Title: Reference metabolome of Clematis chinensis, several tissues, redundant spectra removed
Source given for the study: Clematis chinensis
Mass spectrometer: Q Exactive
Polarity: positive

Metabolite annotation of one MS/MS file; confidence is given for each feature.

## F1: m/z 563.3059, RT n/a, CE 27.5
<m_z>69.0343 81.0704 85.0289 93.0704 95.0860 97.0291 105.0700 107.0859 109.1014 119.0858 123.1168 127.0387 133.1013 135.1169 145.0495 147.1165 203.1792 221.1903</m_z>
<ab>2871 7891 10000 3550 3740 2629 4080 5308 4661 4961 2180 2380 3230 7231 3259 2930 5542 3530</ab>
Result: Composition C27H47O12+; not identified further.
Peak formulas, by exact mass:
m/z 221.1903 C15H25O+
m/z 203.1792 C15H23+
m/z 147.1165 C11H15+
m/z 145.0495 C6H9O4+
m/z 135.1169 C10H15+
m/z 133.1013 C10H13+
m/z 127.0387 C6H7O3+
m/z 123.1168 C9H15+
m/z 119.0858 C9H11+
m/z 109.1014 C8H13+
m/z 107.0859 C8H11+
m/z 105.0700 C8H9+
m/z 97.0291 C5H5O2+
m/z 95.0860 C7H11+
m/z 93.0704 C7H9+
m/z 85.0289 C4H5O2+
m/z 81.0704 C6H9+
m/z 69.0343 C4H5O+

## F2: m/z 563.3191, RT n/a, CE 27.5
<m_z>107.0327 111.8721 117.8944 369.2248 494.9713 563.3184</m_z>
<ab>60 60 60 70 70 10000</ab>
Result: Unassigned.

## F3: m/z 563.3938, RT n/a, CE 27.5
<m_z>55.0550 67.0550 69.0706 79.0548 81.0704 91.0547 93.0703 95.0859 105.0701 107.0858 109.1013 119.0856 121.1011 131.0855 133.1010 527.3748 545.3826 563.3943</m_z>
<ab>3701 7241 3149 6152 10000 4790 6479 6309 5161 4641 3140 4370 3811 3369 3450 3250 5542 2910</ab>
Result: Composition C33H55O7+; not identified further.
Peak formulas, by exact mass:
m/z 563.3943 C33H55O7+ precursor
m/z 545.3826 C33H53O6+ loss of H2O
m/z 527.3748 C33H51O5+ loss of 2 H2O
m/z 133.1010 C10H13+
m/z 131.0855 C10H11+
m/z 121.1011 C9H13+
m/z 119.0856 C9H11+
m/z 109.1013 C8H13+
m/z 107.0858 C8H11+
m/z 105.0701 C8H9+
m/z 95.0859 C7H11+
m/z 93.0703 C7H9+
m/z 91.0547 C7H7+
m/z 81.0704 C6H9+
m/z 79.0548 C6H7+
m/z 69.0706 C5H9+
m/z 67.0550 C5H7+
m/z 55.0550 C4H7+

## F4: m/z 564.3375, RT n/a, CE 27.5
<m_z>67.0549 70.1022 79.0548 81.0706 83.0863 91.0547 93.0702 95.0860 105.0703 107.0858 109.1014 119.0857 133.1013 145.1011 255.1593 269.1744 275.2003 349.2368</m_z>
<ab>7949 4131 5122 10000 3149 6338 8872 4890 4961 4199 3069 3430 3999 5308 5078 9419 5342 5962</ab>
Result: Likely formula C27H46O11 ([M+NH4]+, ion C27H50NO11+).
Peak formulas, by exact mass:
m/z 275.2003 C18H27O2+
m/z 269.1744 C15H25O4+
m/z 255.1593 C14H23O4+
m/z 145.1011 C11H13+
m/z 133.1013 C10H13+
m/z 119.0857 C9H11+
m/z 109.1014 C8H13+
m/z 107.0858 C8H11+
m/z 105.0703 C8H9+
m/z 95.0860 C7H11+
m/z 93.0702 C7H9+
m/z 91.0547 C7H7+
m/z 83.0863 C6H11+
m/z 81.0706 C6H9+
m/z 79.0548 C6H7+
m/z 67.0549 C5H7+

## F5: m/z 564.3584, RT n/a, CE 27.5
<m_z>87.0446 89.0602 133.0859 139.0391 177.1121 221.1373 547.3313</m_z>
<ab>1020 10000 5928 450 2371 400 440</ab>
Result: [M+NH4]+, C24H50O13, OCCOCCOCCOCCOCCOCCOCCOCCOCCOCCOCCOCCO, dodecaethylene glycol [level 2].
Peak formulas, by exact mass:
m/z 547.3313 C24H51O13+ loss of NH3
m/z 177.1121 C8H17O4+ (piece *CCOCCOCCOCCO)
m/z 133.0859 C6H13O3+ (piece *CCOCCOCCO)
m/z 89.0602 C4H9O2+ (piece *CCOCCO)
m/z 87.0446 C4H7O2+

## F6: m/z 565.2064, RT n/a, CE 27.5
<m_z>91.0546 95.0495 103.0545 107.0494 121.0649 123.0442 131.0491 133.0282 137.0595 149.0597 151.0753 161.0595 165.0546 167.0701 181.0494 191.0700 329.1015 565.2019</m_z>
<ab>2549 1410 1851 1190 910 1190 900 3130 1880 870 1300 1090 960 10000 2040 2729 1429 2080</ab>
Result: Composition C31H33O10+; not identified further.
Peak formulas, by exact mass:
m/z 565.2019 C31H33O10+ precursor
m/z 329.1015 C18H17O6+
m/z 191.0700 C11H11O3+
m/z 181.0494 C9H9O4+
m/z 167.0701 C9H11O3+
m/z 165.0546 C9H9O3+
m/z 161.0595 C10H9O2+
m/z 151.0753 C9H11O2+
m/z 149.0597 C9H9O2+
m/z 137.0595 C8H9O2+
m/z 133.0282 C8H5O2+
m/z 131.0491 C9H7O+
m/z 123.0442 C7H7O2+
m/z 121.0649 C8H9O+
m/z 107.0494 C7H7O+
m/z 103.0545 C8H7+
m/z 95.0495 C6H7O+
m/z 91.0546 C7H7+

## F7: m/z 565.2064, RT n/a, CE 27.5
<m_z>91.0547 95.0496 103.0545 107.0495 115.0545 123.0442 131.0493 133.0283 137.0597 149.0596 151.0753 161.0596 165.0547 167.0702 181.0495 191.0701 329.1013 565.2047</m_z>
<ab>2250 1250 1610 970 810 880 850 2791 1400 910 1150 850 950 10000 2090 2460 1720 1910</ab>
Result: Composition C31H33O10+; not identified further.
Peak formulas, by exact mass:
m/z 565.2047 C31H33O10+ precursor
m/z 329.1013 C18H17O6+
m/z 191.0701 C11H11O3+
m/z 181.0495 C9H9O4+
m/z 167.0702 C9H11O3+
m/z 165.0547 C9H9O3+
m/z 161.0596 C10H9O2+
m/z 151.0753 C9H11O2+
m/z 149.0596 C9H9O2+
m/z 137.0597 C8H9O2+
m/z 133.0283 C8H5O2+
m/z 131.0493 C9H7O+
m/z 123.0442 C7H7O2+
m/z 115.0545 C9H7+
m/z 107.0495 C7H7O+
m/z 103.0545 C8H7+
m/z 95.0496 C6H7O+
m/z 91.0547 C7H7+

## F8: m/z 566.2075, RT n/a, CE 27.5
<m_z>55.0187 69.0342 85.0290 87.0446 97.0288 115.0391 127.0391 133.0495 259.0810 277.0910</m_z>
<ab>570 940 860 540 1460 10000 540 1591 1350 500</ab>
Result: Likely formula C23H32O15 ([M+NH4]+, ion C23H36NO15+). Class: Saccharolipids.
Peak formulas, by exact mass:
m/z 277.0910 C11H17O8+
m/z 259.0810 C11H15O7+
m/z 133.0495 C5H9O4+
m/z 127.0391 C6H7O3+
m/z 115.0391 C5H7O3+
m/z 97.0288 C5H5O2+
m/z 87.0446 C4H7O2+
m/z 85.0290 C4H5O2+
m/z 69.0342 C4H5O+
m/z 55.0187 C3H3O+

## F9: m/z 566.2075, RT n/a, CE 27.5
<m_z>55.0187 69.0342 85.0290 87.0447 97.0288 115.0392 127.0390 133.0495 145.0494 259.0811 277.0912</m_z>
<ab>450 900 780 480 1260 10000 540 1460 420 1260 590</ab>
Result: Likely formula C23H32O15 ([M+NH4]+, ion C23H36NO15+).
Peak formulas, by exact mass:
m/z 277.0912 C11H17O8+
m/z 259.0811 C11H15O7+
m/z 145.0494 C6H9O4+
m/z 133.0495 C5H9O4+
m/z 127.0390 C6H7O3+
m/z 115.0392 C5H7O3+
m/z 97.0288 C5H5O2+
m/z 87.0447 C4H7O2+
m/z 85.0290 C4H5O2+
m/z 69.0342 C4H5O+
m/z 55.0187 C3H3O+

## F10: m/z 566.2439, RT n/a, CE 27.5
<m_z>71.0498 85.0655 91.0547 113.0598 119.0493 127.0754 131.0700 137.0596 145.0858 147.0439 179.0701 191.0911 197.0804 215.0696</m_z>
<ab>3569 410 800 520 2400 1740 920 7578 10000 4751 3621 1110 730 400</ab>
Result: Likely formula C24H36O14 ([M+NH4]+, ion C24H40NO14+).
Peak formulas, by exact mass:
m/z 215.0696 C13H11O3+
m/z 197.0804 C10H13O4+
m/z 191.0911 C8H15O5+
m/z 179.0701 C10H11O3+
m/z 147.0439 C9H7O2+
m/z 145.0858 C7H13O3+
m/z 137.0596 C8H9O2+
m/z 131.0700 C6H11O3+
m/z 127.0754 C7H11O2+
m/z 119.0493 C8H7O+
m/z 113.0598 C6H9O2+
m/z 91.0547 C7H7+
m/z 85.0655 C5H9O+
m/z 71.0498 C4H7O+

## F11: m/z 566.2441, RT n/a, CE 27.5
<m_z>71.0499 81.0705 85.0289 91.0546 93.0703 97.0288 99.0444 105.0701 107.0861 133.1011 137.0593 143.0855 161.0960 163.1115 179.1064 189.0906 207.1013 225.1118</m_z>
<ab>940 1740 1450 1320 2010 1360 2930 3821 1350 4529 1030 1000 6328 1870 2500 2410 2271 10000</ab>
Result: Likely formula C24H36O14 ([M+NH4]+, ion C24H40NO14+).
Peak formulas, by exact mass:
m/z 225.1118 C12H17O4+
m/z 207.1013 C12H15O3+
m/z 189.0906 C12H13O2+
m/z 179.1064 C11H15O2+
m/z 163.1115 C11H15O+
m/z 161.0960 C11H13O+
m/z 143.0855 C11H11+
m/z 137.0593 C8H9O2+
m/z 133.1011 C10H13+
m/z 107.0861 C8H11+
m/z 105.0701 C8H9+
m/z 99.0444 C5H7O2+
m/z 97.0288 C5H5O2+
m/z 93.0703 C7H9+
m/z 91.0546 C7H7+
m/z 85.0289 C4H5O2+
m/z 81.0705 C6H9+
m/z 71.0499 C4H7O+

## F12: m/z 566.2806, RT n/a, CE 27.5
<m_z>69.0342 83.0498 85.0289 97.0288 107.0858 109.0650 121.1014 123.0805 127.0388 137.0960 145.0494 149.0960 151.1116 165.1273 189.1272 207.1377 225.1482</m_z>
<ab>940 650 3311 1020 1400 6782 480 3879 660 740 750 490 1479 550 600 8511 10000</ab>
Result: Likely formula C25H40O13 ([M+NH4]+, ion C25H44NO13+).
Peak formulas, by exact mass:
m/z 225.1482 C13H21O3+
m/z 207.1377 C13H19O2+
m/z 189.1272 C13H17O+
m/z 165.1273 C11H17O+
m/z 151.1116 C10H15O+
m/z 149.0960 C10H13O+
m/z 145.0494 C6H9O4+
m/z 137.0960 C9H13O+
m/z 127.0388 C6H7O3+
m/z 123.0805 C8H11O+
m/z 121.1014 C9H13+
m/z 109.0650 C7H9O+
m/z 107.0858 C8H11+
m/z 97.0288 C5H5O2+
m/z 85.0289 C4H5O2+
m/z 83.0498 C5H7O+
m/z 69.0342 C4H5O+

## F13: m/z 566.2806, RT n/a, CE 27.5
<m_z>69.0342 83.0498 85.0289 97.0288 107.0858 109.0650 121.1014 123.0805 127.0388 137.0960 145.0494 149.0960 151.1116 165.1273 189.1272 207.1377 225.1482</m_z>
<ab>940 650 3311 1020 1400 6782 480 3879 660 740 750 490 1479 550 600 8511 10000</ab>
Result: Likely formula C25H40O13 ([M+NH4]+, ion C25H44NO13+).
Peak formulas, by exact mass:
m/z 225.1482 C13H21O3+
m/z 207.1377 C13H19O2+
m/z 189.1272 C13H17O+
m/z 165.1273 C11H17O+
m/z 151.1116 C10H15O+
m/z 149.0960 C10H13O+
m/z 145.0494 C6H9O4+
m/z 137.0960 C9H13O+
m/z 127.0388 C6H7O3+
m/z 123.0805 C8H11O+
m/z 121.1014 C9H13+
m/z 109.0650 C7H9O+
m/z 107.0858 C8H11+
m/z 97.0288 C5H5O2+
m/z 85.0289 C4H5O2+
m/z 83.0498 C5H7O+
m/z 69.0342 C4H5O+

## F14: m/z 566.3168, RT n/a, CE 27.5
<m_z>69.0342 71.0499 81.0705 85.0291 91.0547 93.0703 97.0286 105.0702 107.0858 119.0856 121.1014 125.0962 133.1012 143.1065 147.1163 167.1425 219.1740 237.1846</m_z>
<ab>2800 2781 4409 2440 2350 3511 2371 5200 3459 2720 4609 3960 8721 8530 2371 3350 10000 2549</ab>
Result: Likely formula C26H44O12 ([M+NH4]+, ion C26H48NO12+).
Peak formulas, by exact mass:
m/z 237.1846 C15H25O2+
m/z 219.1740 C15H23O+
m/z 167.1425 C11H19O+
m/z 147.1163 C11H15+
m/z 143.1065 C8H15O2+
m/z 133.1012 C10H13+
m/z 125.0962 C8H13O+
m/z 121.1014 C9H13+
m/z 119.0856 C9H11+
m/z 107.0858 C8H11+
m/z 105.0702 C8H9+
m/z 97.0286 C5H5O2+
m/z 93.0703 C7H9+
m/z 91.0547 C7H7+
m/z 85.0291 C4H5O2+
m/z 81.0705 C6H9+
m/z 71.0499 C4H7O+
m/z 69.0342 C4H5O+

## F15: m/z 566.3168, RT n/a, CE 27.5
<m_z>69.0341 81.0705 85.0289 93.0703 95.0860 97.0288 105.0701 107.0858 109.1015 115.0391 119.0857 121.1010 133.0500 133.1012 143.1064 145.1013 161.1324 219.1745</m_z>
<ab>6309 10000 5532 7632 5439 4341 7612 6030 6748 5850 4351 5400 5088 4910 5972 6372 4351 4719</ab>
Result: Likely formula C26H44O12 ([M+NH4]+, ion C26H48NO12+).
Peak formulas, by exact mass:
m/z 219.1745 C15H23O+
m/z 161.1324 C12H17+
m/z 145.1013 C11H13+
m/z 143.1064 C8H15O2+
m/z 133.1012 C10H13+
m/z 133.0500 C5H9O4+
m/z 121.1010 C9H13+
m/z 119.0857 C9H11+
m/z 115.0391 C5H7O3+
m/z 109.1015 C8H13+
m/z 107.0858 C8H11+
m/z 105.0701 C8H9+
m/z 97.0288 C5H5O2+
m/z 95.0860 C7H11+
m/z 93.0703 C7H9+
m/z 85.0289 C4H5O2+
m/z 81.0705 C6H9+
m/z 69.0341 C4H5O+

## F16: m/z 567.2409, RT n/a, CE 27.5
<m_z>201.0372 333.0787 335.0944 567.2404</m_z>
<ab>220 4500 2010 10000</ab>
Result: Likely formula C26H40O12 ([M+Na]+, ion C26H40NaO12+).
Peak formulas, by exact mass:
m/z 567.2404 C26H40NaO12+ precursor
m/z 335.0944 C11H20NaO10+
m/z 333.0787 C11H18NaO10+
m/z 201.0372 C6H10NaO6+

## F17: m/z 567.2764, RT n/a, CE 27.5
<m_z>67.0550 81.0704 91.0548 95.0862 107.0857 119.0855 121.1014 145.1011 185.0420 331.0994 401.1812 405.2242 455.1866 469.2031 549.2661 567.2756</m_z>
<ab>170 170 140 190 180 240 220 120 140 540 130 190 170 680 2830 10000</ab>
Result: Likely formula C27H44O11 ([M+Na]+, ion C27H44NaO11+).
Peak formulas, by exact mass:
m/z 567.2756 C27H44NaO11+ precursor
m/z 549.2661 C27H42NaO10+ loss of H2O
m/z 469.2031 C21H34NaO10+ loss of C6H10O
m/z 405.2242 C21H34NaO6+
m/z 401.1812 C19H29O9+
m/z 331.0994 C12H20NaO9+
m/z 185.0420 C6H10NaO5+
m/z 145.1011 C11H13+
m/z 121.1014 C9H13+
m/z 119.0855 C9H11+
m/z 107.0857 C8H11+
m/z 95.0862 C7H11+
m/z 91.0548 C7H7+
m/z 81.0704 C6H9+
m/z 67.0550 C5H7+

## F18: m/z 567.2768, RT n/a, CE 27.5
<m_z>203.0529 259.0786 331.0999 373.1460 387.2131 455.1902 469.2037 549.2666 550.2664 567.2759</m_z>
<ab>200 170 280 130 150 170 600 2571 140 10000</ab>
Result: Likely formula C27H44O11 ([M+Na]+, ion C27H44NaO11+).
Peak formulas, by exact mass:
m/z 567.2759 C27H44NaO11+ precursor
m/z 549.2666 C27H42NaO10+ loss of H2O
m/z 469.2037 C21H34NaO10+ loss of C6H10O
m/z 387.2131 C21H32NaO5+
m/z 373.1460 C15H26NaO9+
m/z 331.0999 C12H20NaO9+
m/z 259.0786 C9H16NaO7+
m/z 203.0529 C6H12NaO6+

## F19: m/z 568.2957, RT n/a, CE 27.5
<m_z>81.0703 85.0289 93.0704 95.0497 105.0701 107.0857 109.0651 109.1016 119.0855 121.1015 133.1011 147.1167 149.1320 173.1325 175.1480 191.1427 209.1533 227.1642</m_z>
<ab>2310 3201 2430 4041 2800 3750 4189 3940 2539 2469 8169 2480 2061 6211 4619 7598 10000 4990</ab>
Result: Likely formula C25H42O13 ([M+NH4]+, ion C25H46NO13+).
Peak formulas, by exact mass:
m/z 227.1642 C13H23O3+
m/z 209.1533 C13H21O2+
m/z 191.1427 C13H19O+
m/z 175.1480 C13H19+
m/z 173.1325 C13H17+
m/z 149.1320 C11H17+
m/z 147.1167 C11H15+
m/z 133.1011 C10H13+
m/z 121.1015 C9H13+
m/z 119.0855 C9H11+
m/z 109.1016 C8H13+
m/z 109.0651 C7H9O+
m/z 107.0857 C8H11+
m/z 105.0701 C8H9+
m/z 95.0497 C6H7O+
m/z 93.0704 C7H9+
m/z 85.0289 C4H5O2+
m/z 81.0703 C6H9+

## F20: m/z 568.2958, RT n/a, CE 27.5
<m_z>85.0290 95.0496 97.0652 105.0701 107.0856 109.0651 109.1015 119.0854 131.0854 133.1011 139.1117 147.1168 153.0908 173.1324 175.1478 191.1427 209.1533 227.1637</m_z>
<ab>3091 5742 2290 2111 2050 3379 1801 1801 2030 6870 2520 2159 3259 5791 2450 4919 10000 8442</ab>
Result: Likely formula C25H42O13 ([M+NH4]+, ion C25H46NO13+).
Peak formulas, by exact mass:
m/z 227.1637 C13H23O3+
m/z 209.1533 C13H21O2+
m/z 191.1427 C13H19O+
m/z 175.1478 C13H19+
m/z 173.1324 C13H17+
m/z 153.0908 C9H13O2+
m/z 147.1168 C11H15+
m/z 139.1117 C9H15O+
m/z 133.1011 C10H13+
m/z 131.0854 C10H11+
m/z 119.0854 C9H11+
m/z 109.1015 C8H13+
m/z 109.0651 C7H9O+
m/z 107.0856 C8H11+
m/z 105.0701 C8H9+
m/z 97.0652 C6H9O+
m/z 95.0496 C6H7O+
m/z 85.0290 C4H5O2+

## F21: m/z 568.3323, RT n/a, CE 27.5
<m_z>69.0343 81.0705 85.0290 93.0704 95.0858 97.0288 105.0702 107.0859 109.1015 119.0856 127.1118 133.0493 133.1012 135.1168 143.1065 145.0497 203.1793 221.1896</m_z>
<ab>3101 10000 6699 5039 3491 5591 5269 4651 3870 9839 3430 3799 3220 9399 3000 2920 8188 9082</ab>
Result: Composition C26H50NO12+; not identified further.
Peak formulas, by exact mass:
m/z 221.1896 C15H25O+
m/z 203.1793 C15H23+
m/z 145.0497 C6H9O4+
m/z 143.1065 C8H15O2+
m/z 135.1168 C10H15+
m/z 133.1012 C10H13+
m/z 133.0493 C5H9O4+
m/z 127.1118 C8H15O+
m/z 119.0856 C9H11+
m/z 109.1015 C8H13+
m/z 107.0859 C8H11+
m/z 105.0702 C8H9+
m/z 97.0288 C5H5O2+
m/z 95.0858 C7H11+
m/z 93.0704 C7H9+
m/z 85.0290 C4H5O2+
m/z 81.0705 C6H9+
m/z 69.0343 C4H5O+

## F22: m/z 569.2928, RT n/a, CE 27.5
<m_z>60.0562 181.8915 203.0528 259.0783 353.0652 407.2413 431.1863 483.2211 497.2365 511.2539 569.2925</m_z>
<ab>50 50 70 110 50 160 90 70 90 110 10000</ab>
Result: Likely formula C27H46O11 ([M+Na]+, ion C27H46NaO11+).
Peak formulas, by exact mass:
m/z 569.2925 C27H46NaO11+ precursor
m/z 407.2413 C21H36NaO6+
m/z 259.0783 C9H16NaO7+
m/z 203.0528 C6H12NaO6+

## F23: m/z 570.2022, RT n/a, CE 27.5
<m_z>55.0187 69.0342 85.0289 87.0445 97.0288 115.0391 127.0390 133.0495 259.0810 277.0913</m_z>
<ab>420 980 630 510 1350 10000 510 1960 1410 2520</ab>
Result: Composition C22H36NO16+; not identified further.
Peak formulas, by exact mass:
m/z 277.0913 C11H17O8+
m/z 259.0810 C11H15O7+
m/z 133.0495 C5H9O4+
m/z 127.0390 C6H7O3+
m/z 115.0391 C5H7O3+
m/z 97.0288 C5H5O2+
m/z 87.0445 C4H7O2+
m/z 85.0289 C4H5O2+
m/z 69.0342 C4H5O+
m/z 55.0187 C3H3O+

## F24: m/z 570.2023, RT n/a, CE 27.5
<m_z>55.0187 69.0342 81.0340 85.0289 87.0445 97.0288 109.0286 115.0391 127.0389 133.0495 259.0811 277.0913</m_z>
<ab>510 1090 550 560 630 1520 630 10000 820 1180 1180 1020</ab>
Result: Composition C22H36NO16+; not identified further.
Peak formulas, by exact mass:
m/z 277.0913 C11H17O8+
m/z 259.0811 C11H15O7+
m/z 133.0495 C5H9O4+
m/z 127.0389 C6H7O3+
m/z 115.0391 C5H7O3+
m/z 109.0286 C6H5O2+
m/z 97.0288 C5H5O2+
m/z 87.0445 C4H7O2+
m/z 85.0289 C4H5O2+
m/z 81.0340 C5H5O+
m/z 69.0342 C4H5O+
m/z 55.0187 C3H3O+

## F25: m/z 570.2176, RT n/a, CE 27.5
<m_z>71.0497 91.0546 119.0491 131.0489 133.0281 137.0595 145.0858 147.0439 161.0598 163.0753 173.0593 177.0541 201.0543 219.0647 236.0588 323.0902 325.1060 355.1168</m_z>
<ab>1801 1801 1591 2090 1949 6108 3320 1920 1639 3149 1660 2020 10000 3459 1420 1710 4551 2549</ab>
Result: Likely formula C26H32O13 ([M+NH4]+, ion C26H36NO13+).
Peak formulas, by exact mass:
m/z 219.0647 C12H11O4+
m/z 201.0543 C12H9O3+
m/z 177.0541 C10H9O3+
m/z 173.0593 C11H9O2+
m/z 163.0753 C10H11O2+
m/z 161.0598 C10H9O2+
m/z 147.0439 C9H7O2+
m/z 145.0858 C7H13O3+
m/z 137.0595 C8H9O2+
m/z 133.0281 C8H5O2+
m/z 131.0489 C9H7O+
m/z 119.0491 C8H7O+
m/z 91.0546 C7H7+
m/z 71.0497 C4H7O+
Possible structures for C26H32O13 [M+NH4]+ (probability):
COc1cc(C=CC(=O)O)ccc1OC(CO)C(O)c1ccc(OC2OC(CO)C(O)C(O)C2O)c(OC)c1, p=8%
COc1cc(C(OC2OC(CO)C(O)C(O)C2O)C(CO)Oc2ccc(C=CC(=O)O)cc2OC)ccc1O (in silico), p=5%
something else, p=87%

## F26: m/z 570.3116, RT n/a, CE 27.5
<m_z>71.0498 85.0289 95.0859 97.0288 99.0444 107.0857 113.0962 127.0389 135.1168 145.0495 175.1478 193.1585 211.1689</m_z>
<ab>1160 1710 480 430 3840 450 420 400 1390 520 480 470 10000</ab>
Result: Likely formula C25H44O13 ([M+NH4]+, ion C25H48NO13+).
Peak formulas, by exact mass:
m/z 211.1689 C13H23O2+
m/z 193.1585 C13H21O+
m/z 175.1478 C13H19+
m/z 145.0495 C6H9O4+
m/z 135.1168 C10H15+
m/z 127.0389 C6H7O3+
m/z 113.0962 C7H13O+
m/z 107.0857 C8H11+
m/z 99.0444 C5H7O2+
m/z 97.0288 C5H5O2+
m/z 95.0859 C7H11+
m/z 85.0289 C4H5O2+
m/z 71.0498 C4H7O+

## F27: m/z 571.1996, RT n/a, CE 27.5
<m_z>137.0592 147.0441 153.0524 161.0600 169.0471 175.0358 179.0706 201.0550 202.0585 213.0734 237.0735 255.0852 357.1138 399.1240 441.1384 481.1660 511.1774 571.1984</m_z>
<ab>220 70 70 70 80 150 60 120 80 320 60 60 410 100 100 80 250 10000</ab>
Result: Not annotated.

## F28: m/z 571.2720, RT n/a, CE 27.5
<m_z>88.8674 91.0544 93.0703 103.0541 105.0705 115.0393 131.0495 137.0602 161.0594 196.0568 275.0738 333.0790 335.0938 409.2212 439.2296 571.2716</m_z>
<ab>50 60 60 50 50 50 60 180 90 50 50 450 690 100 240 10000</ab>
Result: Likely formula C26H44O12 ([M+Na]+, ion C26H44NaO12+). Class: Prenol lipids.
Peak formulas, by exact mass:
m/z 571.2716 C26H44NaO12+ precursor
m/z 439.2296 C21H36NaO8+
m/z 409.2212 C20H34NaO7+
m/z 335.0938 C11H20NaO10+
m/z 333.0790 C11H18NaO10+
m/z 275.0738 C9H16NaO8+
m/z 161.0594 C10H9O2+
m/z 137.0602 C8H9O2+
m/z 131.0495 C9H7O+
m/z 115.0393 C5H7O3+
m/z 105.0705 C8H9+
m/z 103.0541 C8H7+
m/z 93.0703 C7H9+
m/z 91.0544 C7H7+

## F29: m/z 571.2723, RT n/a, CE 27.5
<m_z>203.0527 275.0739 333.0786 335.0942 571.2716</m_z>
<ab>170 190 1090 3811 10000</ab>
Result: Likely formula C26H44O12 ([M+Na]+, ion C26H44NaO12+). Class: Prenol lipids.
Peak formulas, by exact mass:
m/z 571.2716 C26H44NaO12+ precursor
m/z 335.0942 C11H20NaO10+
m/z 333.0786 C11H18NaO10+
m/z 275.0739 C9H16NaO8+
m/z 203.0527 C6H12NaO6+
